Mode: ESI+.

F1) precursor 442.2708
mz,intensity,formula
86.098,4,C5H12N+
101.071,3,
112.112,5,C7H14N+
121.064,10,
123.084,3,
136.078,3,
149.062,20,C9H9O2+
150.065,4,
185.081,3,
204.079,4,
206.119,100,C12H16NO2+
207.121,15,
209.077,5,
211.091,3,
215.143,3,
220.135,12,C13H18NO2+
229.155,5,
253.139,3,
260.124,3,
269.100,3,
289.119,3,
313.139,3,
347.101,2,
382.123,3,
424.257,2,
425.240,3,
426.252,3,
442.273,33,precursor
-> C25H36N3O4+; most likely C25H35N3O4 as [M+H]+. No structure assigned. It comes off at 3.8 min.
Candidates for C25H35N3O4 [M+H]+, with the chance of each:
0.14 O=C(CCc1ccccc1O)NCCCCNCCCNC(=O)CCc1ccccc1O (in silico)
0.86 something else

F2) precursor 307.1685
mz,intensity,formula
122.060,4,
124.078,9,C7H10NO+
126.092,4,
136.077,72,C8H10NO+
137.079,8,
138.093,50,C8H12NO+
139.096,4,
152.072,7,C8H10NO2+
164.072,100,C9H10NO2+
165.075,12,
166.081,2,
182.083,3,
-> Ion formula C16H23N2O4+; adduct and structure open. It comes off at 3.9 min.

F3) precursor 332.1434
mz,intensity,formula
108.082,2,
140.143,3,
146.062,2,
180.103,5,C10H14NO2+
211.122,2,
217.040,4,
231.059,55,C12H8FN2O2+
232.065,5,
245.111,2,
255.118,3,
265.088,3,
294.128,5,
314.093,3,
314.133,100,C17H17FN3O2+ (loss of H2O)
315.135,19,
316.109,4,
332.144,41,precursor
-> C17H19FN3O3+; most likely C17H18FN3O3 as [M+H]+. No structure assigned. It comes off at 4.0 min.

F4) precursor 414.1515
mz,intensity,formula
172.099,6,C8H14NO3+
221.110,100,C15H13N2+
222.113,15,
247.126,15,C17H15N2+
248.130,2,
269.076,6,C15H13N2OS+
366.184,16,C21H24N3O3+ (loss of OS)
367.187,3,
414.151,7,precursor
-> C21H24N3O4S+; most likely C21H23N3O4S as [M+H]+. No structure assigned. It comes off at 4.0 min.
Candidates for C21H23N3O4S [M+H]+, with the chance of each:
0.20 O=C(O)COCCN1CCN(C2=Nc3ccccc3S(=O)c3ccccc32)CC1 (in silico)
0.80 something else

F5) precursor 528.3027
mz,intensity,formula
128.073,14,C6H10NO2+
255.213,3,
412.325,84,
413.328,26,
414.332,3,
430.335,41,C27H44NO3+ (loss of H2O4S)
431.338,12,
432.341,2,
510.292,100,C27H44NO6S+ (loss of H2O)
511.295,27,
512.293,9,
-> C27H46NO7S+; most likely C27H45NO7S as [M+H]+. No structure assigned. It comes off at 4.0 min.

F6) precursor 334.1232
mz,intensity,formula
217.043,37,C11H6FN2O2+
217.080,2,
218.046,6,
229.043,3,
230.051,17,C12H7FN2O2+•
231.056,3,
245.075,8,C13H10FN2O2+ (loss of C3H7NO2)
314.133,3,
316.112,100,C16H15FN3O3+ (loss of H2O)
317.115,18,
332.143,2,
334.123,34,precursor
-> C16H17FN3O4+; most likely C16H16FN3O4 as [M+H]+. No structure assigned. Likely class: Quinolines and derivatives. It comes off at 4.1 min.
Candidates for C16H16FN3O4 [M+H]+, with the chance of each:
0.17 O=CNCCNc1cc2c(cc1F)c(=O)c(C(=O)O)cn2C1CC1 (in silico)
0.08 CC1COc2c(N3CC(N)C3)c(F)cc3c(=O)c(C(=O)O)cn1c23
0.75 something else

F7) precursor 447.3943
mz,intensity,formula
72.083,3,
95.086,3,C7H11+
97.066,3,C6H9O+
99.045,4,C5H7O2+
111.043,3,
113.061,2,
121.102,3,C9H13+
123.083,7,
133.100,3,
135.081,2,
137.100,3,
151.073,2,
159.039,2,
161.133,2,
169.088,4,
179.107,2,
191.105,2,
197.137,3,
253.139,2,
271.114,3,
323.273,3,C19H35N2O2+
412.359,9,C28H46NO+ (loss of H2O + NH3)
413.350,3,
429.383,9,
430.370,62,C28H48NO2+ (loss of NH3)
431.372,20,
432.376,5,
447.396,100,precursor
-> Ion formula C28H51N2O2+; adduct and structure open. It comes off at 5.9 min.

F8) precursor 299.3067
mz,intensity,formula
72.084,16,
81.072,6,C6H9+
85.102,7,C6H13+
93.073,6,
95.050,6,C6H7O+
95.085,16,C7H11+
97.067,9,C6H9O+
101.063,6,
109.099,13,
111.043,7,
121.102,5,C9H13+
123.080,14,
123.118,11,C9H15+
133.098,9,
135.081,6,
137.097,7,C9H13O+
139.006,8,
157.102,6,
161.097,6,
163.113,8,
179.108,5,
180.104,6,
211.208,14,C14H27O+ (loss of C4H12N2)
228.233,16,C14H30NO+ (loss of C4H9N)
282.280,100,C18H36NO+ (loss of NH3)
283.282,21,
284.293,5,
299.307,12,precursor
-> Ion formula C18H39N2O+; adduct and structure open. It comes off at 6.3 min.
Candidates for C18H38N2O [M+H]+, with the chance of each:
0.12 N-(4-aminobutyl)tetradecanamide, CCCCCCCCCCCCCC(=O)NCCCCN
0.03 CCCCCCCCCCCCCCC(=O)NCCCN (in silico)
0.85 something else

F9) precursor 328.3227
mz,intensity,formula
69.071,4,
72.081,6,C4H10N+
81.069,5,
93.071,6,C7H9+
95.049,3,
95.087,17,C7H11+
97.066,5,C6H9O+
107.086,6,C8H11+
109.102,9,C8H13+
111.083,6,
119.086,3,
121.061,3,
121.103,6,C9H13+
123.082,8,
123.116,5,
125.023,3,
135.116,3,
137.097,4,C9H13O+
169.089,4,
183.062,4,
239.238,4,
255.122,3,
256.264,8,C16H34NO+ (loss of C4H8O)
257.266,3,
266.284,3,
292.301,10,C20H38N+ (loss of 2 H2O)
310.311,100,C20H40NO+ (loss of H2O)
311.314,27,
-> C20H42NO2+; most likely C20H41NO2 as [M+H]+. No structure assigned. It comes off at 7.1 min.
Candidates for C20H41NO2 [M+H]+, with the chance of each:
0.11 NAE 18:0, CCCCCCCCCCCCCCCCCC(=O)NCCO
0.89 something else

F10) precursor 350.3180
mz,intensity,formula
95.062,100,C5H7N2+
96.064,3,
97.103,2,
107.086,3,
109.066,3,
109.102,3,
112.088,60,C5H10N3+
113.091,6,
121.103,3,
123.083,3,
135.116,2,
139.008,3,
139.119,2,
149.097,2,
149.134,2,
153.091,3,
165.091,2,
193.086,6,
209.081,4,
221.076,3,
237.111,6,
277.140,4,
291.120,3,
291.161,3,
293.139,7,
332.305,6,
333.218,2,
350.318,43,precursor
-> C21H40N3O+; most likely C21H39N3O as [M+H]+. No structure assigned. It comes off at 7.1 min.

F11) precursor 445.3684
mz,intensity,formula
83.088,9,
107.086,9,C8H11+
109.067,15,C7H9O+
113.061,10,C6H9O2+
121.102,13,C9H13+
123.043,16,
123.081,15,
137.059,12,
139.076,10,C8H11O2+
149.097,68,C10H13O+
163.111,12,
165.093,100,C10H13O2+
166.096,10,
169.087,12,C9H13O3+
177.092,20,C11H13O2+
179.068,15,
181.086,24,
189.127,10,
191.109,16,C12H15O2+
197.079,25,
205.125,23,C13H17O2+
209.081,11,
219.135,11,
223.097,16,
225.073,9,
237.109,15,
237.146,10,
255.121,16,
-> Ion formula C29H49O3+; adduct and structure open. Likely class: Prenol lipids. It comes off at 8.7 min.

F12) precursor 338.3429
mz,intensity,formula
69.071,51,C5H9+
81.071,53,C6H9+
83.087,75,C6H11+
86.061,23,C4H8NO+
93.071,43,C7H9+
95.087,78,C7H11+
97.066,55,C6H9O+
97.102,100,C7H13+
100.076,49,C5H10NO+
107.086,43,C8H11+
109.102,61,C8H13+
111.081,65,C7H11O+
111.118,54,C8H15+
114.093,37,C6H12NO+
121.102,62,C9H13+
123.082,25,
125.097,40,C8H13O+
128.108,34,C7H14NO+
135.118,80,C10H15+
139.113,39,C9H15O+
142.124,28,C8H16NO+
149.133,71,C11H17+
163.150,35,C12H19+
209.080,30,
296.332,25,
303.305,33,C22H39+ (loss of H2O + NH3)
321.319,29,C22H41O+ (loss of NH3)
338.342,64,precursor
-> FA 22:1 amide, C22H43NO, [M+H]+ (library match). Double-bond position and branching are not determined. It comes off at 9.7 min.

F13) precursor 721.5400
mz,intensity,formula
109.102,4,C8H13+
123.042,7,
137.058,5,
147.117,5,C11H15+
161.133,5,C12H17+
193.085,4,
193.124,7,C12H17O2+
195.140,6,C12H19O2+
197.081,6,
209.081,4,
215.180,5,C16H23+
221.156,5,C14H21O2+
233.156,6,C15H21O2+
247.171,9,C16H23O2+
255.122,6,
261.184,4,
275.202,4,
311.239,19,C22H31O+
312.245,4,
329.158,7,C23H21O2+
329.249,90,C22H33O2+
330.252,25,
339.270,8,C24H35O+
357.281,100,C24H37O2+
358.283,26,
359.286,4,
399.200,5,
403.194,6,
-> Level 4: C46H72O6 | [M+H]+. It comes off at 9.7 min.

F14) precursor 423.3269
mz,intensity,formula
69.072,4,
81.071,16,C6H9+
93.071,5,C7H9+
95.086,16,C7H11+
97.066,5,C6H9O+
107.086,8,C8H11+
109.102,12,C8H13+
119.086,5,C9H11+
121.103,8,C9H13+
123.043,5,
123.081,11,
123.119,8,C9H15+
124.089,5,
135.117,5,C10H15+
137.097,9,C9H13O+
137.135,10,C10H17+
147.118,4,C11H15+
149.097,6,C10H13O+
149.133,8,C11H17+
161.135,4,C12H17+
164.084,13,C10H12O2+•
165.092,100,C10H13O2+
166.096,13,
175.115,5,
177.091,6,
191.109,6,C12H15O2+
203.108,8,C13H15O2+
205.123,17,C13H17O2+
-> Ion formula C29H43O2+; adduct and structure open. It comes off at 10.0 min.
Candidates, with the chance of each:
0.30 Vatiquinone, CC(C)=CCCC(C)=CCCC(C)=CCCC(C)(O)CCC1=C(C)C(=O)C(C)=C(C)C1=O as [M+H-H2O]+
0.10 CC(C)=CCCC(C)=CC=CC(C)=CCCC1(C)CCc2c(C)c(O)c(C)c(C)c2O1 as [M+H]+
0.60 something else

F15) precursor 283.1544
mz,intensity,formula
79.055,14,C6H7+
93.071,25,C7H9+
95.086,18,C7H11+
97.065,25,C6H9O+
105.071,25,C8H9+
107.087,22,C8H11+
109.064,17,
109.102,49,C8H13+
111.081,18,C7H11O+
113.061,13,C6H9O2+
119.086,25,C9H11+
121.067,12,
121.106,15,
123.082,100,
131.083,10,
133.102,15,C10H13+
137.059,11,
137.096,31,
139.077,14,C8H11O2+
145.101,11,
151.078,22,
153.093,14,C9H13O2+
159.118,13,C12H15+
161.098,15,C11H13O+
165.091,10,
177.128,14,C12H17O+
189.092,11,C12H13O2+ (loss of C3H10O3)
207.102,11,C12H15O3+ (loss of C3H8O2)
-> Ion formula C15H23O5+; adduct and structure open. It comes off at 10.0 min.
Candidates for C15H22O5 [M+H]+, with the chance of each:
0.23 artemisinin, CC1CCC2C(C)C(=O)OC3OC4(C)CCC1C32OO4
0.08 CC1COC2OC3(C)CCC4C(C)C(=O)CC1C24OO3
0.07 CC1C(=O)OC2OC3(C)CCC4(C)CCCC1C24OO3
0.05 CC(=O)OC1CCC(C)(C)C23C=CC(C)(OO2)OC13C
0.03 CC1CCC2C(C)C(=O)OC3OC(C)C4CC1C32OO4
0.54 something else

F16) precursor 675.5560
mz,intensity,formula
109.102,4,
121.103,4,C9H13+
123.042,4,
135.118,6,C10H15+
137.059,4,
147.118,5,C11H15+
149.134,8,C11H17+
161.134,6,C12H17+
163.149,6,C12H19+
175.149,4,C13H19+
177.164,3,
195.140,5,C12H19O2+
197.080,3,
215.180,4,
247.170,5,C16H23O2+
247.242,7,
255.121,4,
261.185,5,
265.253,10,C18H33O+
275.202,5,C18H27O2+
283.265,11,C18H35O2+
313.167,4,
321.258,5,
329.159,5,
339.269,9,C24H35O+
357.280,100,C24H37O2+
358.284,26,
359.287,4,
-> Ion formula C42H75O6+; adduct and structure open. It comes off at 10.2 min.

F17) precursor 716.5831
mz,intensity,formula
76.041,4,
121.102,3,
123.043,3,
135.118,5,C10H15+
149.133,5,C11H17+
158.082,4,
159.118,3,
163.149,4,
177.129,3,
177.165,4,
187.148,2,
203.180,3,
213.165,3,
226.145,3,
227.179,2,
247.241,3,
252.161,3,
265.254,4,C18H33O+
266.176,3,
283.264,3,
323.275,31,C24H35+
324.278,7,
341.285,42,C24H37O+
342.288,10,
416.317,100,
417.320,30,
418.323,5,
594.452,3,
-> Ion formula C44H78NO6+; adduct and structure open. Likely class: Steroids and steroid derivatives. It comes off at 10.3 min.

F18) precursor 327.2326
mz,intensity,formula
93.070,19,C7H9+
95.087,26,C7H11+
97.065,17,C6H9O+
105.071,29,C8H9+
107.087,22,C8H11+
109.102,21,C8H13+
119.087,32,C9H11+
121.101,33,C9H13+
123.044,19,
123.081,52,
131.087,32,C10H11+
133.103,26,C10H13+
135.118,20,C10H15+
137.098,22,C9H13O+
143.087,18,C11H11+
145.102,35,C11H13+
147.118,31,C11H15+
157.101,29,
159.118,100,C12H15+
161.134,26,C12H17+
171.118,19,C13H15+
173.135,22,C13H17+
181.085,18,
183.064,21,
197.081,26,
213.166,17,C16H21+
255.122,33,
327.232,38,precursor
-> Ion formula C22H31O2+; adduct and structure open. It comes off at 10.3 min.
Candidates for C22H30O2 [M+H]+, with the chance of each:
0.07 C#CC1(O)CCC2C3CC=C4C=C(OC)CCC4C3CCC21CC
0.04 C#CC1OC12CCC1C3CC=C4CC(O)CCC4(C)C3CCC12C
0.04 Anordiol, C#CC1(O)CC2CCC3C(CCC4(C)C3CCC4(O)C#C)C2(C)C1
0.03 3b-Hydroxydesogestrel, C#CC1(O)CCC2C3CCC4=CC(O)CCC4C3C(=C)CC21CC
0.82 something else

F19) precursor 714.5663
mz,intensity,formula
109.103,4,C8H13+
123.043,4,
123.082,4,
135.119,4,
147.118,4,
149.134,5,C11H17+
158.082,6,C7H12NO3+
161.134,5,C12H17+
175.148,4,
177.128,4,
181.085,5,
201.164,6,C15H21+
211.148,5,
215.181,11,C16H23+
216.184,4,
225.166,4,
229.161,7,C16H21O+
229.195,4,
243.174,5,
243.214,4,
278.177,4,
304.192,5,C18H26NO3+
321.259,13,C24H33+
339.269,31,C24H35O+
340.273,7,
414.301,100,
415.306,26,
416.309,5,
-> Ion formula C44H76NO6+; adduct and structure open. It comes off at 10.9 min.

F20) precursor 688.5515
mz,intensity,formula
123.043,4,
123.082,8,
135.118,7,C10H15+
147.118,4,C11H15+
149.135,7,C11H17+
158.083,8,C7H12NO3+
161.133,6,C12H17+
175.150,4,C13H19+
177.128,5,
181.083,4,
197.081,4,C10H13O4+
201.165,7,C15H21+
211.149,6,C16H19+
215.180,14,C16H23+
229.158,9,
229.197,7,C17H25+
243.175,5,C17H23O+
255.121,5,
304.192,5,C18H26NO3+
321.259,16,C24H33+
322.261,5,
329.159,9,
339.270,36,C24H35O+
340.273,8,
414.301,100,
415.305,25,
685.572,9,
686.574,5,
-> Ion formula C42H74NO6+; adduct and structure open. It comes off at 10.9 min.

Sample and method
Species named by the depositors: Homo sapiens
Acquired on: maXis
Extract: ethanol
Method: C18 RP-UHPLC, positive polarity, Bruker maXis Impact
Study: CIAO C18-LC-MS/MS Positive Polarity
Accession: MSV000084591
